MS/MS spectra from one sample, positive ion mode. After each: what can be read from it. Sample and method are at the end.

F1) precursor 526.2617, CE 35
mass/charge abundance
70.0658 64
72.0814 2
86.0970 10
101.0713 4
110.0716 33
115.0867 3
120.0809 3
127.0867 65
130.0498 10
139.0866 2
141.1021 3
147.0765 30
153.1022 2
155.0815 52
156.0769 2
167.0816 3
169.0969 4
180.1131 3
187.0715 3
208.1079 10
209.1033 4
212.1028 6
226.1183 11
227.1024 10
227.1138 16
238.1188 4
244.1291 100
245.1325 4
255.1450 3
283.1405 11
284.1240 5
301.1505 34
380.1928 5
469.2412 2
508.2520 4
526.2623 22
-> Ion C22H36N7O8+, likely [M+H]+ of C22H35N7O8; structure open. Confidence 0.99. tR 5.2 min.
Assigned peaks: 526.2623 precursor | 380.1928 C17H26N5O5+ | 284.1240 C12H18N3O5+ | 244.1291 C10H18N3O4+ | 227.1024 C10H15N2O4+ | 226.1183 C10H16N3O3+ | 212.1028 C9H14N3O3+ | 208.1079 C10H14N3O2+ | 155.0815 C7H11N2O2+ | 147.0765 C5H11N2O3+ | 130.0498 C5H8NO3+ | 127.0867 C6H11N2O+ | 110.0716 C5H8N3+ | 101.0713 C4H9N2O+ | 86.0970 C5H12N+ | 70.0658 C4H8N+

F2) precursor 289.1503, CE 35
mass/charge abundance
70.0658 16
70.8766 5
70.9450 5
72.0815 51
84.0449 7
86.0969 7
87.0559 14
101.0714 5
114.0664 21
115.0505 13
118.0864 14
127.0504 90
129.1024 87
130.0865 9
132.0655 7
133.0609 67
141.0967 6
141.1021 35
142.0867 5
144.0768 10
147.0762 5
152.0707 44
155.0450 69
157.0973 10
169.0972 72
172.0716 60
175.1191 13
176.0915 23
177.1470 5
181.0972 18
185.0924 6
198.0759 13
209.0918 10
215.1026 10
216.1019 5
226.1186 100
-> Ion C11H21N4O5+, likely [M+H]+ of C11H20N4O5; structure open. Confidence 0.98. tR 5.2 min.
Assigned peaks: 226.1186 C10H16N3O3+ loss of CH5NO2 | 215.1026 C9H15N2O4+ loss of C2H6N2O | 209.0918 C10H13N2O3+ loss of CH8N2O2 | 198.0759 C9H12NO4+ loss of C2H9N3O | 185.0924 C8H13N2O3+ | 181.0972 C9H13N2O2+ | 176.0915 C7H14NO4+ | 175.1191 C6H15N4O2+ | 172.0716 C6H10N3O3+ | 169.0972 C8H13N2O2+ | 157.0973 C7H13N2O2+ | 155.0450 C6H7N2O3+ | 152.0707 C8H10NO2+ | 147.0762 C5H11N2O3+ | 144.0768 C5H10N3O2+ | 142.0867 C7H12NO2+ | 141.1021 C7H13N2O+ | 133.0609 C4H9N2O3+ | 132.0655 C5H10NO3+ | 130.0865 C6H12NO2+ | 129.1024 C6H13N2O+ | 127.0504 C5H7N2O2+ | 118.0864 C5H12NO2+ | 115.0505 C4H7N2O2+ | 114.0664 C4H8N3O+ | 101.0714 C4H9N2O+ | 87.0559 C3H7N2O+ | 86.0969 C5H12N+ | 84.0449 C4H6NO+ | 72.0815 C4H10N+ | 70.0658 C4H8N+
Candidates for C11H20N4O5 [M+H]+, with the chance of each: 0.49 Gly-Asn-Val, CC(C)C(NC(=O)C(CC(N)=O)NC(=O)CN)C(=O)O | 0.51 not listed

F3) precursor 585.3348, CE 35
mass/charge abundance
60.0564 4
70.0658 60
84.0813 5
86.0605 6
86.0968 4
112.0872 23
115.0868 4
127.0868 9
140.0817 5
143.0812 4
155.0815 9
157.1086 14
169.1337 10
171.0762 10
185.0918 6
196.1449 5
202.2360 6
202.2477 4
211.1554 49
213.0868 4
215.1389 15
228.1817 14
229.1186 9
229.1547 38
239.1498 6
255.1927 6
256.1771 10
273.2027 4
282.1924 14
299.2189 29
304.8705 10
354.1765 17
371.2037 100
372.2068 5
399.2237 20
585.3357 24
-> Ion C25H45N8O8+, likely [M+H]+ of C25H44N8O8; structure open. Likely class: Polypeptides. Confidence 0.90. tR 5.1 min.
Assigned peaks: 585.3357 precursor | 371.2037 C15H27N6O5+ | 299.2189 C13H27N6O2+ | 256.1771 C11H22N5O2+ | 255.1927 C11H23N6O+ | 239.1498 C10H23O6+ | 229.1547 C11H21N2O3+ | 229.1186 C10H17N2O4+ | 228.1817 C10H22N5O+ | 215.1389 C10H19N2O3+ | 211.1554 C10H19N4O+ | 196.1449 C10H18N3O+ | 185.0918 C8H13N2O3+ | 171.0762 C7H11N2O3+ | 169.1337 C9H17N2O+ | 157.1086 C6H13N4O+ | 155.0815 C7H11N2O2+ | 143.0812 C6H11N2O2+ | 140.0817 C6H10N3O+ | 127.0868 C6H11N2O+ | 115.0868 C5H11N2O+ | 112.0872 C5H10N3+ | 86.0968 C5H12N+ | 86.0605 C4H8NO+ | 84.0813 C5H10N+ | 70.0658 C4H8N+
Candidates for C25H44N8O8 [M+H]+, with the chance of each: 0.16 CC(C)C(NC(=O)C1CCCN1C(=O)C(CC(=O)O)NC(=O)C(NC(=O)C(N)CCCNC(=N)N)C(C)C)C(=O)O (in silico) | 0.84 not listed

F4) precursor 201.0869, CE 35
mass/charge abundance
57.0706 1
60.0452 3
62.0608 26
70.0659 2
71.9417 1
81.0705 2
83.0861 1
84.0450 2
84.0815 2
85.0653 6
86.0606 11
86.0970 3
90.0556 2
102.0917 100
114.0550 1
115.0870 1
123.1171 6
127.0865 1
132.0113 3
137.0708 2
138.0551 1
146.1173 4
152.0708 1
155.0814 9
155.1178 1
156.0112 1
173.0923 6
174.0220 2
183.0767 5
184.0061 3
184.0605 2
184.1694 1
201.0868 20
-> The ion is C8H13N2O4+. Likely class: Carboxylic acids and derivatives. Confidence 0.95. tR 5.2 min.
Assigned peaks: 201.0868 precursor | 183.0767 C8H11N2O3+ loss of H2O | 173.0923 C7H13N2O3+ loss of CO | 155.0814 C7H11N2O2+ loss of CH2O2 | 102.0917 C5H12NO+ loss of C3HNO3 | 86.0606 C4H8NO+ | 85.0653 C5H9O+ | 62.0608 C2H8NO+

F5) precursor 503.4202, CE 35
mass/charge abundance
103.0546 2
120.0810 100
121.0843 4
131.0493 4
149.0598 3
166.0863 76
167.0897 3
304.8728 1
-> Ion C31H55N2O3+, likely [M+NH4]+ of C31H51NO3; structure open. Confidence 0.93. tR 5.1 min.
Assigned peaks: 166.0863 C9H12NO2+ | 120.0810 C8H10N+

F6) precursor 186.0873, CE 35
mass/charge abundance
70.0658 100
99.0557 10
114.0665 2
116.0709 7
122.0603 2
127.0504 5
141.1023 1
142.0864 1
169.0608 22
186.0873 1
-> The ion is C7H12N3O3+. Confidence 1.00. tR 5.2 min.
Assigned peaks: 186.0873 precursor | 169.0608 C7H9N2O3+ loss of NH3 | 127.0504 C5H7N2O2+ loss of C2H5NO | 116.0709 C5H10NO2+ loss of C2H2N2O | 99.0557 C4H7N2O+ loss of C3H5NO2 | 70.0658 C4H8N+

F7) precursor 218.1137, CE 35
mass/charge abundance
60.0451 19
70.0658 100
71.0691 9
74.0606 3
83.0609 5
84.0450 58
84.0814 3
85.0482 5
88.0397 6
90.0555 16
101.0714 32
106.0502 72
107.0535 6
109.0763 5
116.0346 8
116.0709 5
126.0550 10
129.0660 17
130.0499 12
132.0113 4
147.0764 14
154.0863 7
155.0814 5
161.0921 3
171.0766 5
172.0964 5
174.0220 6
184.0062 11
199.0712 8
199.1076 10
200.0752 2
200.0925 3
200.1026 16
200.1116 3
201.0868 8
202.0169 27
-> Ion C8H16N3O4+, likely [M+H]+ of C8H15N3O4; structure open. Confidence 0.98. tR 5.2 min.
Assigned peaks: 201.0868 C8H13N2O4+ loss of NH3 | 200.1026 C8H14N3O3+ loss of H2O | 171.0766 C7H11N2O3+ loss of CH5NO | 155.0814 C7H11N2O2+ loss of CH5NO2 | 147.0764 C5H11N2O3+ loss of C3H5NO | 130.0499 C5H8NO3+ loss of C3H8N2O | 129.0660 C5H9N2O2+ loss of C3H7NO2 | 126.0550 C6H8NO2+ loss of C2H8N2O2 | 116.0709 C5H10NO2+ | 116.0346 C4H6NO3+ | 109.0763 C6H9N2+ | 106.0502 C3H8NO3+ | 101.0714 C4H9N2O+ | 90.0555 C3H8NO2+ | 88.0397 C3H6NO2+ | 84.0450 C4H6NO+ | 83.0609 C4H7N2+ | 70.0658 C4H8N+ | 60.0451 C2H6NO+

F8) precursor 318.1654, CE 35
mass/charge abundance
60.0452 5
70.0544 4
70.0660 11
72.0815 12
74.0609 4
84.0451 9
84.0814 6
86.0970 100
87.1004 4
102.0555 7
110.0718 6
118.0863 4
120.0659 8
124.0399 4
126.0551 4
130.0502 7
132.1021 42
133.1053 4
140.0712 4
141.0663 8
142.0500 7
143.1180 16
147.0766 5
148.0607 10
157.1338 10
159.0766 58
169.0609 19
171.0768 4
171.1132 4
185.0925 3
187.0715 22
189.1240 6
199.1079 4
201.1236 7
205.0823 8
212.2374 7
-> Ion C13H24N3O6+, likely [M+H]+ of C13H23N3O6; structure open. Confidence 0.98. tR 5.1 min.
Assigned peaks: 205.0823 C7H13N2O5+ | 201.1236 C9H17N2O3+ | 199.1079 C9H15N2O3+ | 189.1240 C8H17N2O3+ | 187.0715 C7H11N2O4+ | 169.0609 C7H9N2O3+ | 159.0766 C6H11N2O3+ | 157.1338 C8H17N2O+ | 148.0607 C5H10NO4+ | 147.0766 C5H11N2O3+ | 143.1180 C7H15N2O+ | 142.0500 C6H8NO3+ | 141.0663 C6H9N2O2+ | 132.1021 C6H14NO2+ | 130.0502 C5H8NO3+ | 124.0399 C6H6NO2+ | 120.0659 C4H10NO3+ | 110.0718 C5H8N3+ | 102.0555 C4H8NO2+ | 86.0970 C5H12N+ | 84.0814 C5H10N+ | 84.0451 C4H6NO+ | 72.0815 C4H10N+ | 70.0660 C4H8N+ | 60.0452 C2H6NO+

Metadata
Source: Bacteroides thetaiotaomicron
MS platform: Thermo Q-Exactive HF
This injection: method: HILIC-HRMS; material: microbial cells; time: 24 h; treatment: 13C-labelled inulin tracer; strain: ATCC 29148
Project: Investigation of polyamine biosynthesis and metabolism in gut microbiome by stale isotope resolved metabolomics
